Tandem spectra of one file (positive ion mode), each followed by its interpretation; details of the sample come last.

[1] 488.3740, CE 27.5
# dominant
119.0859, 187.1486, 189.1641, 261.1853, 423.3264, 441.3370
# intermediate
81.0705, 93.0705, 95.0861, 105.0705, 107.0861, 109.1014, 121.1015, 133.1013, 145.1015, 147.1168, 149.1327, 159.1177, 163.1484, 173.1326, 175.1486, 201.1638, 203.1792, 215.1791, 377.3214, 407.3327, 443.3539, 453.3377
The ion is C30H50NO4+. Class: Prenol lipids.
Peaks:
- m/z 81.0705 C6H9+
- m/z 93.0705 C7H9+
- m/z 95.0861 C7H11+
- m/z 105.0705 C8H9+
- m/z 107.0861 C8H11+
- m/z 109.1014 C8H13+
- m/z 119.0859 C9H11+
- m/z 121.1015 C9H13+
- m/z 133.1013 C10H13+
- m/z 145.1015 C11H13+
- m/z 147.1168 C11H15+
- m/z 149.1327 C11H17+
- m/z 159.1177 C12H15+
- m/z 163.1484 C12H19+
- m/z 173.1326 C13H17+
- m/z 175.1486 C13H19+
- m/z 187.1486 C14H19+
- m/z 189.1641 C14H21+
- m/z 201.1638 C15H21+
- m/z 203.1792 C15H23+
- m/z 215.1791 C16H23+
- m/z 261.1853 C17H25O2+
- m/z 377.3214 C28H41+ loss of C2H9NO4
- m/z 407.3327 C29H43O+ loss of CH7NO3
- m/z 423.3264 C29H43O2+ loss of CH7NO2
- m/z 441.3370 C29H45O3+ loss of CH5NO
- m/z 443.3539 C29H47O3+ loss of CH3NO
- m/z 453.3377 C30H45O3+ loss of H2O + NH3

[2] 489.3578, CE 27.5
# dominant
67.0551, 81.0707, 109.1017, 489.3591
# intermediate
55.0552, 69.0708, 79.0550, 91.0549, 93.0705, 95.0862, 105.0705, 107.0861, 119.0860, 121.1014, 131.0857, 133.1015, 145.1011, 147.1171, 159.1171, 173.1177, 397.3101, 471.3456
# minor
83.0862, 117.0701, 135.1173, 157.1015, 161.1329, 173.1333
The ion is C30H49O5+.
Peaks:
- m/z 55.0552 C4H7+
- m/z 67.0551 C5H7+
- m/z 69.0708 C5H9+
- m/z 79.0550 C6H7+
- m/z 81.0707 C6H9+
- m/z 83.0862 C6H11+
- m/z 91.0549 C7H7+
- m/z 93.0705 C7H9+
- m/z 95.0862 C7H11+
- m/z 105.0705 C8H9+
- m/z 107.0861 C8H11+
- m/z 109.1017 C8H13+
- m/z 117.0701 C9H9+
- m/z 119.0860 C9H11+
- m/z 121.1014 C9H13+
- m/z 131.0857 C10H11+
- m/z 133.1015 C10H13+
- m/z 135.1173 C10H15+
- m/z 145.1011 C11H13+
- m/z 147.1171 C11H15+
- m/z 157.1015 C12H13+
- m/z 159.1171 C12H15+
- m/z 161.1329 C12H17+
- m/z 173.1177 C9H17O3+
- m/z 173.1333 C13H17+
- m/z 397.3101 C27H41O2+ loss of C3H8O3
- m/z 489.3591 C30H49O5+ precursor

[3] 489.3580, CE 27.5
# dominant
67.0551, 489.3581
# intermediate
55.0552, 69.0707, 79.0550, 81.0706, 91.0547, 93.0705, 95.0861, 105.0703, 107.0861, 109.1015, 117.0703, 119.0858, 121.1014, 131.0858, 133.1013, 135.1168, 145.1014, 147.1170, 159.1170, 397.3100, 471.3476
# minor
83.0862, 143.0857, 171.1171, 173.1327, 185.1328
The ion is C30H49O5+.
Peaks:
- m/z 55.0552 C4H7+
- m/z 67.0551 C5H7+
- m/z 69.0707 C5H9+
- m/z 79.0550 C6H7+
- m/z 81.0706 C6H9+
- m/z 83.0862 C6H11+
- m/z 91.0547 C7H7+
- m/z 93.0705 C7H9+
- m/z 95.0861 C7H11+
- m/z 105.0703 C8H9+
- m/z 107.0861 C8H11+
- m/z 109.1015 C8H13+
- m/z 117.0703 C9H9+
- m/z 119.0858 C9H11+
- m/z 121.1014 C9H13+
- m/z 131.0858 C10H11+
- m/z 133.1013 C10H13+
- m/z 135.1168 C10H15+
- m/z 143.0857 C11H11+
- m/z 145.1014 C11H13+
- m/z 147.1170 C11H15+
- m/z 159.1170 C12H15+
- m/z 171.1171 C13H15+
- m/z 173.1327 C13H17+
- m/z 185.1328 C14H17+
- m/z 397.3100 C27H41O2+ loss of C3H8O3
- m/z 471.3476 C30H47O4+ loss of H2O
- m/z 489.3581 C30H49O5+ precursor

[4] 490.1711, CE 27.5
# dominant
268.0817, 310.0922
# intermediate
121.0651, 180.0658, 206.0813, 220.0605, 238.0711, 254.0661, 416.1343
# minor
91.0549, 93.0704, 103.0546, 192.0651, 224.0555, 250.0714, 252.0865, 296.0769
Ion C24H28NO10+, likely [M+H]+ of C24H27NO10; structure open. Class: Carboxylic acids and derivatives.
Peaks:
- m/z 121.0651 C8H9O+
- m/z 180.0658 C9H10NO3+
- m/z 206.0813 C11H12NO3+
- m/z 220.0605 C11H10NO4+
- m/z 238.0711 C11H12NO5+
- m/z 254.0661 C11H12NO6+
- m/z 268.0817 C12H14NO6+
- m/z 296.0769 C13H14NO7+ loss of C11H14O3
- m/z 310.0922 C14H16NO7+ loss of C10H12O3
- m/z 416.1343 C21H22NO8+ loss of C3H6O2

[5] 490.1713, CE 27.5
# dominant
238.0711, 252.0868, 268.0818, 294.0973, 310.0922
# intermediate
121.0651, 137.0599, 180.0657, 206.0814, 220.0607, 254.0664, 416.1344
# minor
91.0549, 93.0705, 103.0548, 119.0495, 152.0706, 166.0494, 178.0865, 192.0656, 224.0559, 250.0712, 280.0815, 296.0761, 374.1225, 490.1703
Ion C24H28NO10+, likely [M+H]+ of C24H27NO10; structure open. Class: Carboxylic acids and derivatives.
Peaks:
- m/z 91.0549 C7H7+
- m/z 121.0651 C8H9O+
- m/z 137.0599 C8H9O2+
- m/z 180.0657 C9H10NO3+
- m/z 206.0814 C11H12NO3+
- m/z 220.0607 C11H10NO4+
- m/z 238.0711 C11H12NO5+
- m/z 252.0868 C12H14NO5+
- m/z 254.0664 C11H12NO6+
- m/z 268.0818 C12H14NO6+
- m/z 280.0815 C13H14NO6+
- m/z 294.0973 C14H16NO6+ loss of C10H12O4
- m/z 310.0922 C14H16NO7+ loss of C10H12O3
- m/z 416.1344 C21H22NO8+ loss of C3H6O2
- m/z 490.1703 C24H28NO10+ precursor

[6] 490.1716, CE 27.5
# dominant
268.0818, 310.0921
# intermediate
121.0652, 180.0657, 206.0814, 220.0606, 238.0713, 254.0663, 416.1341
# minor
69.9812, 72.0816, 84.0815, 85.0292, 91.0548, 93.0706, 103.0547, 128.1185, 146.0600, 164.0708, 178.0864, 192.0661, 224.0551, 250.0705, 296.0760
Ion C24H28NO10+, likely [M+H]+ of C24H27NO10; structure open. Class: Carboxylic acids and derivatives.
Peaks:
- m/z 85.0292 C4H5O2+
- m/z 93.0706 C7H9+
- m/z 121.0652 C8H9O+
- m/z 180.0657 C9H10NO3+
- m/z 206.0814 C11H12NO3+
- m/z 220.0606 C11H10NO4+
- m/z 238.0713 C11H12NO5+
- m/z 254.0663 C11H12NO6+
- m/z 268.0818 C12H14NO6+
- m/z 310.0921 C14H16NO7+ loss of C10H12O3
- m/z 416.1341 C21H22NO8+ loss of C3H6O2

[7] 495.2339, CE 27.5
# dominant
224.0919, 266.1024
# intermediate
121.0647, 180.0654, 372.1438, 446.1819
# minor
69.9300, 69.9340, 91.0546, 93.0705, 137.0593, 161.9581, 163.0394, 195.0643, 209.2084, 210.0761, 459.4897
Unknown.

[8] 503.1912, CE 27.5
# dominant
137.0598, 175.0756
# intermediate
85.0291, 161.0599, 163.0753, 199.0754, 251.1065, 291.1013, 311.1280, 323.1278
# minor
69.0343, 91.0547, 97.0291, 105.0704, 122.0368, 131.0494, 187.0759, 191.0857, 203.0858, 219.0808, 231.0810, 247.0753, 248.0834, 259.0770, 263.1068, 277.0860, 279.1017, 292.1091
The ion is C26H31O10+.
Peaks:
- m/z 69.0343 C4H5O+
- m/z 85.0291 C4H5O2+
- m/z 97.0291 C5H5O2+
- m/z 131.0494 C9H7O+
- m/z 137.0598 C8H9O2+
- m/z 161.0599 C10H9O2+
- m/z 163.0753 C10H11O2+
- m/z 175.0756 C11H11O2+
- m/z 187.0759 C12H11O2+
- m/z 199.0754 C13H11O2+
- m/z 203.0858 C16H11+
- m/z 219.0808 C16H11O+
- m/z 231.0810 C17H11O+
- m/z 251.1065 C17H15O2+
- m/z 259.0770 C18H11O2+
- m/z 263.1068 C18H15O2+
- m/z 279.1017 C18H15O3+
- m/z 291.1013 C19H15O3+
- m/z 311.1280 C19H19O4+ loss of C7H12O6
- m/z 323.1278 C20H19O4+ loss of C6H12O6

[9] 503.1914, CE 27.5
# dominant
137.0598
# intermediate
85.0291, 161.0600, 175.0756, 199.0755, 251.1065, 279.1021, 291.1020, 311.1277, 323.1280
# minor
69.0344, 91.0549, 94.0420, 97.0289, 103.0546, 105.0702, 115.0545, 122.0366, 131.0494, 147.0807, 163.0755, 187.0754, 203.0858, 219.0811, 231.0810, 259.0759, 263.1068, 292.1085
The ion is C26H31O10+.
Peaks:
- m/z 69.0344 C4H5O+
- m/z 85.0291 C4H5O2+
- m/z 91.0549 C7H7+
- m/z 97.0289 C5H5O2+
- m/z 103.0546 C8H7+
- m/z 105.0702 C8H9+
- m/z 131.0494 C9H7O+
- m/z 137.0598 C8H9O2+
- m/z 161.0600 C10H9O2+
- m/z 163.0755 C10H11O2+
- m/z 175.0756 C11H11O2+
- m/z 187.0754 C12H11O2+
- m/z 199.0755 C13H11O2+
- m/z 203.0858 C16H11+
- m/z 219.0811 C16H11O+
- m/z 231.0810 C17H11O+
- m/z 251.1065 C17H15O2+
- m/z 259.0759 C18H11O2+
- m/z 263.1068 C18H15O2+
- m/z 279.1021 C18H15O3+
- m/z 291.1020 C19H15O3+
- m/z 311.1277 C19H19O4+ loss of C7H12O6
- m/z 323.1280 C20H19O4+ loss of C6H12O6

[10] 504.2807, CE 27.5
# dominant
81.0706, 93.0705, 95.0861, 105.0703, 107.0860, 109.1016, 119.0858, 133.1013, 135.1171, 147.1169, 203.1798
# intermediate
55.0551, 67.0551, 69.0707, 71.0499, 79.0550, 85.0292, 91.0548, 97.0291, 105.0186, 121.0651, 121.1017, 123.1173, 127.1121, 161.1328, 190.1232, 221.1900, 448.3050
Ion C24H42NO10+, likely [M+NH4]+ of C24H38O10; structure open.
Peaks:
- m/z 55.0551 C4H7+
- m/z 67.0551 C5H7+
- m/z 69.0707 C5H9+
- m/z 71.0499 C4H7O+
- m/z 79.0550 C6H7+
- m/z 81.0706 C6H9+
- m/z 85.0292 C4H5O2+
- m/z 91.0548 C7H7+
- m/z 93.0705 C7H9+
- m/z 95.0861 C7H11+
- m/z 97.0291 C5H5O2+
- m/z 105.0186 C3H5O4+
- m/z 105.0703 C8H9+
- m/z 107.0860 C8H11+
- m/z 109.1016 C8H13+
- m/z 119.0858 C9H11+
- m/z 121.0651 C8H9O+
- m/z 121.1017 C9H13+
- m/z 123.1173 C9H15+
- m/z 127.1121 C8H15O+
- m/z 133.1013 C10H13+
- m/z 135.1171 C10H15+
- m/z 147.1169 C11H15+
- m/z 161.1328 C12H17+
- m/z 190.1232 C12H16NO+
- m/z 203.1798 C15H23+
- m/z 221.1900 C15H25O+

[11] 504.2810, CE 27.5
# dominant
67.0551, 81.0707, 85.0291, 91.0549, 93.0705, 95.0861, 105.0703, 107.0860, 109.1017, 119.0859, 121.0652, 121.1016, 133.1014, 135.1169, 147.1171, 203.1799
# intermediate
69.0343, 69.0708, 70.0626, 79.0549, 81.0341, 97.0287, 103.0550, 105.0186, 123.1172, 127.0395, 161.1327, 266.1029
Ion C24H42NO10+, likely [M+NH4]+ of C24H38O10; structure open.
Peaks:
- m/z 67.0551 C5H7+
- m/z 69.0343 C4H5O+
- m/z 69.0708 C5H9+
- m/z 79.0549 C6H7+
- m/z 81.0341 C5H5O+
- m/z 81.0707 C6H9+
- m/z 85.0291 C4H5O2+
- m/z 91.0549 C7H7+
- m/z 93.0705 C7H9+
- m/z 95.0861 C7H11+
- m/z 97.0287 C5H5O2+
- m/z 103.0550 C8H7+
- m/z 105.0186 C3H5O4+
- m/z 105.0703 C8H9+
- m/z 107.0860 C8H11+
- m/z 109.1017 C8H13+
- m/z 119.0859 C9H11+
- m/z 121.0652 C8H9O+
- m/z 121.1016 C9H13+
- m/z 123.1172 C9H15+
- m/z 127.0395 C6H7O3+
- m/z 133.1014 C10H13+
- m/z 135.1169 C10H15+
- m/z 147.1171 C11H15+
- m/z 161.1327 C12H17+
- m/z 203.1799 C15H23+
- m/z 266.1029 C13H16NO5+

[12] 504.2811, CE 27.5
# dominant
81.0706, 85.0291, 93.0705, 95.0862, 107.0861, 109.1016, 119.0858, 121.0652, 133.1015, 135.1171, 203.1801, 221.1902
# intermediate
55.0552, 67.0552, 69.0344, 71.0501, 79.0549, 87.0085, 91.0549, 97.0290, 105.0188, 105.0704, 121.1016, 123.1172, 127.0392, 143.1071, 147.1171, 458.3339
Ion C24H42NO10+, likely [M+NH4]+ of C24H38O10; structure open.
Peaks:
- m/z 55.0552 C4H7+
- m/z 67.0552 C5H7+
- m/z 69.0344 C4H5O+
- m/z 71.0501 C4H7O+
- m/z 79.0549 C6H7+
- m/z 81.0706 C6H9+
- m/z 85.0291 C4H5O2+
- m/z 87.0085 C3H3O3+
- m/z 91.0549 C7H7+
- m/z 93.0705 C7H9+
- m/z 95.0862 C7H11+
- m/z 97.0290 C5H5O2+
- m/z 105.0188 C3H5O4+
- m/z 105.0704 C8H9+
- m/z 107.0861 C8H11+
- m/z 109.1016 C8H13+
- m/z 119.0858 C9H11+
- m/z 121.0652 C8H9O+
- m/z 121.1016 C9H13+
- m/z 123.1172 C9H15+
- m/z 127.0392 C6H7O3+
- m/z 133.1015 C10H13+
- m/z 135.1171 C10H15+
- m/z 143.1071 C8H15O2+
- m/z 147.1171 C11H15+
- m/z 203.1801 C15H23+
- m/z 221.1902 C15H25O+

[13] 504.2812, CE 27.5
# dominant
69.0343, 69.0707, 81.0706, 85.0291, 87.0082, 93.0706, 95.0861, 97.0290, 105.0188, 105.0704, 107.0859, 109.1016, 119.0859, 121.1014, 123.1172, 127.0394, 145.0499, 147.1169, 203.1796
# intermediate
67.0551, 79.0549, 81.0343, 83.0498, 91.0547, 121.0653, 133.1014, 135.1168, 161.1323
Ion C24H42NO10+, likely [M+NH4]+ of C24H38O10; structure open.
Peaks:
- m/z 67.0551 C5H7+
- m/z 69.0343 C4H5O+
- m/z 69.0707 C5H9+
- m/z 79.0549 C6H7+
- m/z 81.0343 C5H5O+
- m/z 81.0706 C6H9+
- m/z 83.0498 C5H7O+
- m/z 85.0291 C4H5O2+
- m/z 87.0082 C3H3O3+
- m/z 91.0547 C7H7+
- m/z 93.0706 C7H9+
- m/z 95.0861 C7H11+
- m/z 97.0290 C5H5O2+
- m/z 105.0188 C3H5O4+
- m/z 105.0704 C8H9+
- m/z 107.0859 C8H11+
- m/z 109.1016 C8H13+
- m/z 119.0859 C9H11+
- m/z 121.0653 C8H9O+
- m/z 121.1014 C9H13+
- m/z 123.1172 C9H15+
- m/z 127.0394 C6H7O3+
- m/z 133.1014 C10H13+
- m/z 135.1168 C10H15+
- m/z 145.0499 C6H9O4+
- m/z 147.1169 C11H15+
- m/z 161.1323 C12H17+
- m/z 203.1796 C15H23+

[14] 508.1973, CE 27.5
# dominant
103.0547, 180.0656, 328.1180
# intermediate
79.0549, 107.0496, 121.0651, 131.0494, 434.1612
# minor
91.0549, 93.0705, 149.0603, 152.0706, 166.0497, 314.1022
Ion C28H30NO8+, likely [M+H]+ of C28H29NO8; structure open.
Peaks:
- m/z 79.0549 C6H7+
- m/z 103.0547 C8H7+
- m/z 107.0496 C7H7O+
- m/z 121.0651 C8H9O+
- m/z 131.0494 C9H7O+
- m/z 180.0656 C9H10NO3+
- m/z 314.1022 C17H16NO5+ loss of C11H14O3
- m/z 328.1180 C18H18NO5+ loss of C10H12O3
- m/z 434.1612 C25H24NO6+ loss of C3H6O2

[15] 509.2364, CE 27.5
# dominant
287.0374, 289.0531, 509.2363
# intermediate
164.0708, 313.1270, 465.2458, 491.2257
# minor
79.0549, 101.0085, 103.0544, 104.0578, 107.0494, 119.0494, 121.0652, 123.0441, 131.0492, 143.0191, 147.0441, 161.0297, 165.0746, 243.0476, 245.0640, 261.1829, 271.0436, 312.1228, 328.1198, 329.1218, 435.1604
Ion C24H38NaO10+, likely [M+Na]+ of C24H38O10; structure open.
Peaks:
- m/z 79.0549 C6H7+
- m/z 103.0544 C8H7+
- m/z 107.0494 C7H7O+
- m/z 119.0494 C8H7O+
- m/z 121.0652 C8H9O+
- m/z 123.0441 C7H7O2+
- m/z 131.0492 C9H7O+
- m/z 143.0191 C2H7O7+
- m/z 147.0441 C9H7O2+
- m/z 243.0476 C8H12NaO7+
- m/z 245.0640 C8H14NaO7+
- m/z 261.1829 C15H26NaO2+
- m/z 271.0436 C9H12NaO8+
- m/z 287.0374 C9H12NaO9+
- m/z 289.0531 C9H14NaO9+
- m/z 313.1270 C13H22NaO7+ loss of C11H16O3
- m/z 329.1218 C13H22NaO8+ loss of C11H16O2
- m/z 465.2458 C23H38NaO8+ loss of CO2
- m/z 491.2257 C24H36NaO9+ loss of H2O
- m/z 509.2363 C24H38NaO10+ precursor

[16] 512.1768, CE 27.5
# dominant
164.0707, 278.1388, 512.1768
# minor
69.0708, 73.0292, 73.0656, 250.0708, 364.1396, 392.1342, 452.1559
Ion formula probably C23H30NO12+.
Peaks:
- m/z 69.0708 C5H9+
- m/z 164.0707 C9H10NO2+
- m/z 278.1388 C15H20NO4+
- m/z 392.1342 C19H22NO8+ loss of C4H8O4
- m/z 452.1559 C21H26NO10+ loss of C2H4O2
- m/z 512.1768 C23H30NO12+ precursor

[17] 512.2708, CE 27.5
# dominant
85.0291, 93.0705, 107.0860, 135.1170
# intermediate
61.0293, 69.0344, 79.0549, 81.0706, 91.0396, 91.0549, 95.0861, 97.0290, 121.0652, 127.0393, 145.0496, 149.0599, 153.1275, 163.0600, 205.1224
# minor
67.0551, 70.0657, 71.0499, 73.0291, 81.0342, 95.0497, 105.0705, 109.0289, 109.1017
Ion C22H42NO12+, likely [M+NH4]+ of C22H38O12; structure open. Class: Prenol lipids.
Peaks:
- m/z 61.0293 C2H5O2+
- m/z 67.0551 C5H7+
- m/z 69.0344 C4H5O+
- m/z 71.0499 C4H7O+
- m/z 73.0291 C3H5O2+
- m/z 79.0549 C6H7+
- m/z 81.0342 C5H5O+
- m/z 81.0706 C6H9+
- m/z 85.0291 C4H5O2+
- m/z 91.0396 C3H7O3+
- m/z 91.0549 C7H7+
- m/z 93.0705 C7H9+
- m/z 95.0497 C6H7O+
- m/z 95.0861 C7H11+
- m/z 97.0290 C5H5O2+
- m/z 105.0705 C8H9+
- m/z 107.0860 C8H11+
- m/z 109.0289 C6H5O2+
- m/z 109.1017 C8H13+
- m/z 121.0652 C8H9O+
- m/z 127.0393 C6H7O3+
- m/z 135.1170 C10H15+
- m/z 145.0496 C6H9O4+
- m/z 149.0599 C9H9O2+
- m/z 153.1275 C10H17O+
- m/z 163.0600 C6H11O5+
- m/z 205.1224 C13H17O2+

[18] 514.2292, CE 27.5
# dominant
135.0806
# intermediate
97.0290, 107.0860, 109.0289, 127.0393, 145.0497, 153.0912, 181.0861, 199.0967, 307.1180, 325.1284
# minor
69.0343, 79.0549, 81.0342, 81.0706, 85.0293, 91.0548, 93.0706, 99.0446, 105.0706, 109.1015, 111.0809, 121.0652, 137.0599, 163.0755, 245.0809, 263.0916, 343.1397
Ion C24H36NO11+, likely [M+NH4]+ of C24H32O11; structure open.
Peaks:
- m/z 69.0343 C4H5O+
- m/z 79.0549 C6H7+
- m/z 81.0342 C5H5O+
- m/z 91.0548 C7H7+
- m/z 93.0706 C7H9+
- m/z 97.0290 C5H5O2+
- m/z 107.0860 C8H11+
- m/z 109.0289 C6H5O2+
- m/z 121.0652 C8H9O+
- m/z 127.0393 C6H7O3+
- m/z 135.0806 C9H11O+
- m/z 137.0599 C8H9O2+
- m/z 145.0497 C6H9O4+
- m/z 153.0912 C9H13O2+
- m/z 163.0755 C10H11O2+
- m/z 181.0861 C10H13O3+
- m/z 199.0967 C10H15O4+
- m/z 245.0809 C14H13O4+
- m/z 263.0916 C14H15O5+
- m/z 307.1180 C16H19O6+
- m/z 325.1284 C16H21O7+ loss of C8H15NO4
- m/z 343.1397 C16H23O8+ loss of C8H13NO3

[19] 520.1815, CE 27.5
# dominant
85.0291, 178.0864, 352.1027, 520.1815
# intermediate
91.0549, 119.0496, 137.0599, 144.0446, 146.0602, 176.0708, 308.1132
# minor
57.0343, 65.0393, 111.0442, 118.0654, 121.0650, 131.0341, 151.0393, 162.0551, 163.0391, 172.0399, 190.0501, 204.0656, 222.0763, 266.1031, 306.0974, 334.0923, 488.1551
Formula only (level 4): ion C25H30NO11+; adduct uncertain.
Peaks:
- m/z 57.0343 C3H5O+
- m/z 65.0393 C5H5+
- m/z 85.0291 C4H5O2+
- m/z 91.0549 C7H7+
- m/z 111.0442 C6H7O2+
- m/z 119.0496 C8H7O+
- m/z 121.0650 C8H9O+
- m/z 131.0341 C5H7O4+
- m/z 137.0599 C8H9O2+
- m/z 151.0393 C8H7O3+
- m/z 162.0551 C9H8NO2+
- m/z 163.0391 C9H7O3+
- m/z 172.0399 C10H6NO2+
- m/z 176.0708 C10H10NO2+
- m/z 178.0864 C10H12NO2+
- m/z 190.0501 C10H8NO3+
- m/z 204.0656 C11H10NO3+
- m/z 222.0763 C11H12NO4+
- m/z 266.1031 C13H16NO5+
- m/z 306.0974 C15H16NO6+
- m/z 308.1132 C15H18NO6+
- m/z 334.0923 C16H16NO7+ loss of C9H14O4
- m/z 352.1027 C16H18NO8+ loss of C9H12O3
- m/z 488.1551 C24H26NO10+ loss of CH4O
- m/z 520.1815 C25H30NO11+ precursor

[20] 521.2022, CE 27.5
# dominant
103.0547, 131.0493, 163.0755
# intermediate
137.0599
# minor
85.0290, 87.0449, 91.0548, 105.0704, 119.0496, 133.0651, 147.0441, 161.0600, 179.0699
The ion is C26H33O11+.
Peaks:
- m/z 91.0548 C7H7+
- m/z 103.0547 C8H7+
- m/z 119.0496 C8H7O+
- m/z 131.0493 C9H7O+
- m/z 137.0599 C8H9O2+
- m/z 161.0600 C10H9O2+
- m/z 163.0755 C10H11O2+

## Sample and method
Species named by the depositors: Osmanthus fragrans
Instrument: Q Exactive
Title: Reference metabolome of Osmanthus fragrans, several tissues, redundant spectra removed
